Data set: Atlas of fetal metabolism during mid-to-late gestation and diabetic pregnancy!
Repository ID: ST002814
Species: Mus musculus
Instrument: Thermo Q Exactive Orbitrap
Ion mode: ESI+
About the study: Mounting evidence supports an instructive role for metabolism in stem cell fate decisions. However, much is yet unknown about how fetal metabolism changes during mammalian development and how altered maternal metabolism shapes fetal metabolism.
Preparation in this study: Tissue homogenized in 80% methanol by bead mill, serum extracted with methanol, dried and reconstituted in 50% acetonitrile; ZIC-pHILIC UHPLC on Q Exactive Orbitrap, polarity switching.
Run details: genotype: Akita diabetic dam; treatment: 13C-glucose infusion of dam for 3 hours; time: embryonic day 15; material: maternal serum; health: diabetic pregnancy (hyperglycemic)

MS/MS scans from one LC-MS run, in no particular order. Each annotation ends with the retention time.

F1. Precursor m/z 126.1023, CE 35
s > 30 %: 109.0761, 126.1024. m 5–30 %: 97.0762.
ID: Ion formula C6H12N3+; adduct and structure open. Class: Organonitrogen compounds. Retention 8.6 min.
Fragment ions: 97.0762: C5H9N2+ (CH3N lost); 109.0761: C6H9N2+ (NH3 lost); 126.1024: C6H12N3+ precursor

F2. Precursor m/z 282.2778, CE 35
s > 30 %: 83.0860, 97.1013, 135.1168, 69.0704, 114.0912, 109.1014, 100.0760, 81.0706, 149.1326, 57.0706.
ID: Tentative: FA 18:1 amide (C18H35NO, [M+H]+). Retention 20.5 min.
Fragment ions: 57.0706: C4H9+; 69.0704: C5H9+; 81.0706: C6H9+; 83.0860: C6H11+ (C12H25NO lost); 97.1013: C7H13+ (C11H23NO lost); 100.0760: C5H10NO+ (C13H26 lost); 109.1014: C8H13+ (C10H23NO lost); 114.0912: C6H12NO+ (C12H24 lost); 135.1168: C10H15+ (C8H21NO lost); 149.1326: C11H17+ (C7H19NO lost)

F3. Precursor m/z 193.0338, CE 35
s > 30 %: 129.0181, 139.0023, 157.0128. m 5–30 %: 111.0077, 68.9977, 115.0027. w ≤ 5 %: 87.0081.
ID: [M+H]+, C6H8O7, O=C(O)CC(O)(CC(=O)O)C(=O)O, Citric acid [level 2] Stereochemistry is not determined. Class: Organic acids and derivatives > Carboxylic acids and derivatives. Retention 10.8 min.
Fragment ions: 68.9977: C3HO2+ (C3H8O5 lost); 87.0081: C3H3O3+ (C3H6O4 lost); 111.0077: C5H3O3+ (CH6O4 lost); 115.0027: C4H3O4+ (C2H6O3 lost); 129.0181: C5H5O4+ (CH2O2 + H2O lost); 157.0128: C6H5O5+ (2 H2O lost)

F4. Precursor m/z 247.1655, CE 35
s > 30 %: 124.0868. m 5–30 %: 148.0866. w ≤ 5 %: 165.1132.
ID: Ion formula C12H19N6+; adduct and structure open. This ion alone may not settle the call. Retention 27.2 min.
Fragment ions: 124.0868: C6H10N3+ (C6H9N3 lost); 148.0866: C8H10N3+ (C4H9N3 lost); 165.1132: C8H13N4+ (C4H6N2 lost)

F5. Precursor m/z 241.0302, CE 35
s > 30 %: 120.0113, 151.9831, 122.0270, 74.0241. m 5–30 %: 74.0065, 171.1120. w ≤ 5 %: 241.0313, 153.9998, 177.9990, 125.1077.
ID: Level 2: Cystine | C6H12N2O4S2 | [M+H]+ | NC(CSSCC(N)C(=O)O)C(=O)O Isomers are not excluded. Retention 8.4 min.
Fragment ions: 74.0065: C2H4NS+ (C4H9NO4S lost); 74.0241: C2H4NO2+ (C4H9NO2S2 lost); 120.0113: C3H6NO2S+ (C3H7NO2S lost); 122.0270: C3H8NO2S+ (C3H5NO2S lost); 151.9831: C3H6NO2S2+ (C3H7NO2 lost); 153.9998: C3H8NO2S2+ (C3H5NO2 lost); 177.9990: C5H8NO2S2+ (CH5NO2 lost); 241.0313: C6H13N2O4S2+ precursor

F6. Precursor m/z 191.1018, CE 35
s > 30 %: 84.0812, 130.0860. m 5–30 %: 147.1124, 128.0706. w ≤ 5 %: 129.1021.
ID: Ion formula C7H15N2O4+; adduct and structure open. Class: Carboxylic acids and derivatives. Retention 12.2 min.
Fragment ions: 84.0812: C5H10N+ (C2H5NO4 lost); 128.0706: C6H10NO2+ (CH5NO2 lost); 129.1021: C6H13N2O+ (CH2O3 lost); 130.0860: C6H12NO2+ (CH3NO2 lost); 147.1124: C6H15N2O2+ (CO2 lost)
Ranked candidates for C7H14N2O4 [M+H]+: 6-amino-2-(carboxyamino)hexanoic acid, NCCCCC(NC(=O)O)C(=O)O: 0.24; Lysine Nz-Carboxylic Acid, NC(CCCCNC(=O)O)C(=O)O: 0.13; not listed: 0.63

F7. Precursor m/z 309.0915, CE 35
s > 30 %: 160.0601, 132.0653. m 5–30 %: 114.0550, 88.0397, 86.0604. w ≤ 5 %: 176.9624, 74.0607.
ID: C10H17N2O9+; most likely C10H16N2O9 as [M+H]+. No structure assigned. Class: Carboxylic acids and derivatives. Retention 10.5 min.
Fragment ions: 86.0604: C4H8NO+; 88.0397: C3H6NO2+; 114.0550: C5H8NO2+ (C5H9NO7 lost); 132.0653: C5H10NO3+ (C5H7NO6 lost); 160.0601: C6H10NO4+ (C4H7NO5 lost)
Ranked candidates for C10H16N2O9 [M+H]+: O=C(O)CN(CC[N+]([O-])(CC(=O)O)CC(=O)O)CC(=O)O (in silico): 0.18; O=C(O)CN(CCN(CC(=O)O)C(O)C(=O)O)CC(=O)O: 0.14; not listed: 0.68

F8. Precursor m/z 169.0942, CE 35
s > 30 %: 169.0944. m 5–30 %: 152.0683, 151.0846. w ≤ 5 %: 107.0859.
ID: Ion formula C6H14N2NaO2+; adduct and structure open. Retention 12.0 min.
Fragment ions: 151.0846: C6H12N2NaO+ (H2O lost); 152.0683: C6H11NNaO2+ (NH3 lost); 169.0944: C6H14N2NaO2+ precursor

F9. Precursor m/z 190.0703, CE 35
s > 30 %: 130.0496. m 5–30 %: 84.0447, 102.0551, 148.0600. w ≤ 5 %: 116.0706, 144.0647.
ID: Level 2: N-acetyl-dl-glutamic acid | C7H11NO5 | [M+H]+ | CC(=O)NC(CCC(=O)O)C(=O)O Stereochemistry is not determined. Retention 7.9 min.
Fragment ions: 84.0447: C4H6NO+ (C3H6O4 lost); 102.0551: C4H8NO2+ (C3H4O3 lost); 130.0496: C5H8NO3+ (piece *CC(NC(C)=O)C(=O)O); 144.0647: C6H10NO3+ (CH2O2 lost); 148.0600: C5H10NO4+ (C2H2O lost)

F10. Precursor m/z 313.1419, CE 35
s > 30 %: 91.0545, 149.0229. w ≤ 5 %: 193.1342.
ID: Ion formula C19H21O4+; adduct and structure open. Class: Benzene and substituted derivatives. Retention 11.7 min.
Fragment ions: 91.0545: C7H7+; 149.0229: C8H5O3+ (C11H16O lost)

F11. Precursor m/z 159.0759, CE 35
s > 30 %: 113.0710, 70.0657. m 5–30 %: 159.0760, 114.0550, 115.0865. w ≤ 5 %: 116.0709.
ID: Ion formula C6H11N2O3+; adduct and structure open. Retention 8.2 min.
Fragment ions: 70.0657: C4H8N+ (C2H3NO3 lost); 113.0710: C5H9N2O+ (CH2O2 lost); 114.0550: C5H8NO2+ (CH3NO lost); 115.0865: C5H11N2O+ (CO2 lost); 159.0760: C6H11N2O3+ precursor

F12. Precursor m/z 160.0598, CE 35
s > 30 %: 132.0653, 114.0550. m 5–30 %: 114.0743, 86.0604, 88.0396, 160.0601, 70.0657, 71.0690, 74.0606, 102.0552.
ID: Ion formula C6H10NO4+; adduct and structure open. Class: Carboxylic acids and derivatives. Retention 8.1 min.
Fragment ions: 70.0657: C4H8N+ (C2H2O4 lost); 74.0606: C3H8NO+ (C3H2O3 lost); 86.0604: C4H8NO+ (C2H2O3 lost); 88.0396: C3H6NO2+ (C3H4O2 lost); 102.0552: C4H8NO2+ (C2H2O2 lost); 114.0550: C5H8NO2+ (CH2O2 lost); 132.0653: C5H10NO3+ (CO lost); 160.0601: C6H10NO4+ precursor
Ranked candidates: N-(2-hydroxyethyl)iminodiacetic acid, O=C(O)CN(CCO)CC(=O)O as [M+H-H2O]+: 0.30; 2-(2-oxomorpholin-4-yl)acetic acid, O=C(O)CN1CCOC(=O)C1 as [M+H]+: 0.05; 2-[(2-oxooxolan-3-yl)amino]acetic acid, O=C(O)CNC1CCOC1=O as [M+H]+: 0.03; not listed: 0.62

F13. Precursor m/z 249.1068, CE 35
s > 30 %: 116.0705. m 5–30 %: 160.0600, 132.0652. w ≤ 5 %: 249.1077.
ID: C9H17N2O6+; most likely C9H16N2O6 as [M+H]+. No structure assigned. Class: Carboxylic acids and derivatives. Retention 7.6 min.
Fragment ions: 116.0705: C5H10NO2+ (C4H7NO4 lost); 132.0652: C5H10NO3+ (C4H7NO3 lost); 160.0600: C6H10NO4+ (C3H7NO2 lost); 249.1077: C9H17N2O6+ precursor
Ranked candidates for C9H16N2O6 [M+H]+: 2-[2-[bis(carboxymethyl)amino]ethyl-methylamino]acetic acid, CN(CCN(CC(=O)O)CC(=O)O)CC(=O)O: 0.49; CC(NCCN(CC(=O)O)CC(=O)O)C(=O)O (in silico): 0.06; not listed: 0.45

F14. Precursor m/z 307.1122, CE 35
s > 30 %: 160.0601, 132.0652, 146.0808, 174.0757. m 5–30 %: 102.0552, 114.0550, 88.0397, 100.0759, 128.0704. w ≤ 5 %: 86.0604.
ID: C11H19N2O8+; most likely C11H18N2O8 as [M+H]+. No structure assigned. Class: Carboxylic acids and derivatives. Retention 9.0 min.
Fragment ions: 86.0604: C4H8NO+; 88.0397: C3H6NO2+; 100.0759: C5H10NO+; 102.0552: C4H8NO2+; 114.0550: C5H8NO2+ (C6H11NO6 lost); 128.0704: C6H10NO2+ (C5H9NO6 lost); 132.0652: C5H10NO3+ (C6H9NO5 lost); 146.0808: C6H12NO3+ (C5H7NO5 lost); 160.0601: C6H10NO4+ (C5H9NO4 lost); 174.0757: C7H12NO4+ (C4H7NO4 lost)
Ranked candidates for C11H18N2O8 [M+H]+: CC(C(=O)O)N(CCN(CC(=O)O)CC(=O)O)CC(=O)O: 0.14; COC(=O)CN(CCN(CC(=O)O)CC(=O)O)CC(=O)O (in silico): 0.04; CC(CN(CC(=O)O)CC(=O)O)N(CC(=O)O)CC(=O)O: 0.03; not listed: 0.79

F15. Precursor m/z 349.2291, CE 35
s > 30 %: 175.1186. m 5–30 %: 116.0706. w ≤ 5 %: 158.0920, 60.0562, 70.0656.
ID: Ion formula C12H29N8O4+; adduct and structure open. Class: Carboxylic acids and derivatives. Retention 12.6 min.
Fragment ions: 116.0706: C5H10NO2+; 158.0920: C6H12N3O2+ (C6H17N5O2 lost); 175.1186: C6H15N4O2+ (C6H14N4O2 lost)

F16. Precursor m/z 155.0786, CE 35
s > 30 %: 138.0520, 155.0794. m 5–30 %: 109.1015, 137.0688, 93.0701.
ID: Ion formula C5H12N2NaO2+; adduct and structure open. Retention 11.0 min.
Fragment ions: 137.0688: C5H10N2NaO+ (H2O lost); 138.0520: C5H9NNaO2+ (NH3 lost); 155.0794: C5H12N2NaO2+ precursor
Ranked candidates for C5H12N2O2 [M+Na]+: 4-hydroxybutan-2-ylurea, CC(CCO)NC(N)=O (in silico): 0.06; 4,5-diaminovaleric acid, NCC(N)CCC(=O)O: 0.04; not listed: 0.90

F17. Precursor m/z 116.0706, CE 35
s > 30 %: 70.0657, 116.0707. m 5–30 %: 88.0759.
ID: Ion formula C5H10NO2+; adduct and structure open. Class: Carboxylic acids and derivatives. Possibly formed in the source. Retention 11.4 min.
Fragment ions: 70.0657: C4H8N+ (CH2O2 lost); 88.0759: C4H10NO+ (CO lost); 116.0707: C5H10NO2+ precursor

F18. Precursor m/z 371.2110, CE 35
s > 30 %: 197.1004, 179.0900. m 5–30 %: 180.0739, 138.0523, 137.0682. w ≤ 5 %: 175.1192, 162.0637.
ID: Ion formula C12H28N8NaO4+; adduct and structure open. Class: Carboxylic acids and derivatives. Retention 12.7 min.
Fragment ions: 137.0682: C5H10N2NaO+; 162.0637: C6H9N3NaO+; 175.1192: C6H15N4O2+ (C6H13N4NaO2 lost); 179.0900: C6H12N4NaO+ (C6H16N4O3 lost); 180.0739: C6H11N3NaO2+ (C6H17N5O2 lost); 197.1004: C6H14N4NaO2+ (C6H14N4O2 lost)

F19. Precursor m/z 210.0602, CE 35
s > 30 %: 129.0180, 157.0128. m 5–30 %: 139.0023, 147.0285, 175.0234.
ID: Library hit: Citric acid; C6H8O7; [M+NH4]+; O=C(O)CC(O)(CC(=O)O)C(=O)O. Belongs to Organic acids and derivatives > Carboxylic acids and derivatives. Retention 10.7 min.
Fragment ions: 129.0180: C5H5O4+ (CH7NO3 lost); 147.0285: C5H7O5+ (CH5NO2 lost); 157.0128: C6H5O5+ (2 H2O + NH3 lost); 175.0234: C6H7O6+ (H2O + NH3 lost)

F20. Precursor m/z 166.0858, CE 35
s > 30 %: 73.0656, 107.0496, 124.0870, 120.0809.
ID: C9H12NO2+; most likely C9H11NO2 as [M+H]+. No structure assigned. Retention 23.0 min.
Fragment ions: 73.0656: C4H9O+ (C5H3NO lost); 107.0496: C7H7O+ (C2H5NO lost); 120.0809: C8H10N+ (CH2O2 lost)
Ranked candidates for C9H11NO2 [M+H]+: Phenylalanine, NC(Cc1ccccc1)C(=O)O: 0.23; 3-amino-3-phenylpropionic acid, NC(CC(=O)O)c1ccccc1: 0.04; not listed: 0.73

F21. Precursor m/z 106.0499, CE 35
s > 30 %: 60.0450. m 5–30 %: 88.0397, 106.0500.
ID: C3H7NO3, seen as [M+H]+; assigned to SERINE, NC(CO)C(=O)O. Class: Carboxylic acids and derivatives. Retention 8.0 min.
Fragment ions: 60.0450: C2H6NO+ (CH2O2 lost); 88.0397: C3H6NO2+ (H2O lost); 106.0500: C3H8NO3+ precursor
Ranked candidates for C3H7NO3 [M+H]+: SERINE, NC(CO)C(=O)O: 0.92; not listed: 0.08

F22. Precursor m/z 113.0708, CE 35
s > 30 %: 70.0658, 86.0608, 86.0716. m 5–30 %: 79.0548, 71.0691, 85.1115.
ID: Ion formula C5H9N2O+; adduct and structure open. Retention 8.1 min.
Fragment ions: 70.0658: C4H8N+ (HNCO lost); 86.0608: C4H8NO+ (HCN lost)

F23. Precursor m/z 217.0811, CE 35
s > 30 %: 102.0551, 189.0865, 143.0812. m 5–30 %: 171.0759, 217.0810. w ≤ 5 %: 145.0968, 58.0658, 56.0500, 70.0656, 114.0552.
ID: C8H13N2O5+; most likely C8H12N2O5 as [M+H]+. No structure assigned. Class: Carboxylic acids and derivatives. Retention 7.8 min.
Fragment ions: 56.0500: C3H6N+ (C5H7NO5 lost); 58.0658: C3H8N+ (C5H5NO5 lost); 102.0551: C4H8NO2+ (C4H5NO3 lost); 143.0812: C6H11N2O2+ (C2H2O3 lost); 145.0968: C6H13N2O2+ (C2O3 lost); 171.0759: C7H11N2O3+ (CH2O2 lost); 189.0865: C7H13N2O4+ (CO lost); 217.0810: C8H13N2O5+ precursor
Ranked candidates: 2-[4-(carboxymethyl)-3-oxopiperazin-1-yl]acetic acid, O=C(O)CN1CCN(CC(=O)O)C(=O)C1 as [M+H]+: 0.22; Ethylenediaminetriacetic acid, O=C(O)CNCCN(CC(=O)O)CC(=O)O as [M+H-H2O]+: 0.11; not listed: 0.67
